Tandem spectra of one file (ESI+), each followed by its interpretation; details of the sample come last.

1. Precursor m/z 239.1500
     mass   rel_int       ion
  89.0606      30.6 C4H9O2+ (*CCOCCO)
 133.0866      49.9 C6H13O3+ (*CCOCCOCCO)
 134.0874       5.0
 151.0960       5.1 C6H15O4+ (*OCCOCCOCCO)
 177.1129      23.5 C8H17O4+ (*CCOCCOCCOCCO)
 178.1117       2.3
 195.1221       5.8 C8H19O5+ (C2H4O lost)
 221.1388       3.2 C10H21O5+ (H2O lost)
 221.9274       2.3
 239.1486     100.0 precursor
-> Best structure, with high confidence: pentaethylene glycol, OCCOCCOCCOCCOCCO (C10H22O6, [M+H]+). Confidence 0.92. RT 1.8 min.
Possible structures for C10H22O6 [M+H]+ (probability): 92% pentaethylene glycol, OCCOCCOCCOCCOCCO; 8% not listed

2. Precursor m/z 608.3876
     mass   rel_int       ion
  89.0601       8.9 C4H9O2+
 133.0864      20.8 C6H13O3+
 134.0896       3.7
 177.1128      18.8 C8H17O4+
 221.1371       5.3 C10H21O5+
 327.1978       2.7
 353.2213       3.4
 591.3587      59.9 C26H55O14+ (NH3 lost)
 592.3584      16.9 C25H54NO14+ (CH4 lost)
 608.3850     100.0 precursor
-> Composition C26H58NO14+; not identified further. Confidence 1.00. RT 3.0 min.

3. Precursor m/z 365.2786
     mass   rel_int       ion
 126.0488       2.9
 240.2296       8.3 C15H30NO+
 241.2368       3.5
 262.2161       4.6
 263.2144       2.1 C16H27N2O+
 278.1199       1.2
 307.2730      16.1
 308.2702       3.3
 321.1219       2.6
 365.2778     100.0 precursor
-> Lauramidopropyl betaine, CCCCCCCCCCCC(=O)NCCC[N+](C)(C)CC(=O)[O-] or a close isomer (C19H38N2O3, [M+Na]+). Class: Carboxylic acids and derivatives. Confidence 0.93. RT 4.6 min.
Possible structures for C19H38N2O3 [M+Na]+ (probability): 93% Lauramidopropyl betaine, CCCCCCCCCCCC(=O)NCCC[N+](C)(C)CC(=O)[O-]; 7% not listed

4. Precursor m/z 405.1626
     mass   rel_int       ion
 159.0270       7.5
 222.9756       7.8
 258.9915       7.0
 330.1712       8.1 C20H25FNS+ (CHNO3 lost)
 342.1744       8.7
 369.1378      23.2
 369.1852       7.5
 385.2412       6.6
 387.1511      11.0 C21H24FN2O2S+ (H2O lost)
 405.1611     100.0 precursor
-> Precursor ion composition C21H26FN2O3S+; no structure assigned. RT 5.8 min.

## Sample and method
Species: Homo sapiens
Mass spectrometer: maXis
Preparation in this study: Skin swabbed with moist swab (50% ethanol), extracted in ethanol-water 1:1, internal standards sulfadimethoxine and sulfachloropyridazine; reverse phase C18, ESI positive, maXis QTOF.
Clinical group: healthy
Extract: ethanol-water 1:1
Material: facial skin swab
Method: C18 reverse phase, ESI positive, maXis
Title: Shiseido skin samples
Repository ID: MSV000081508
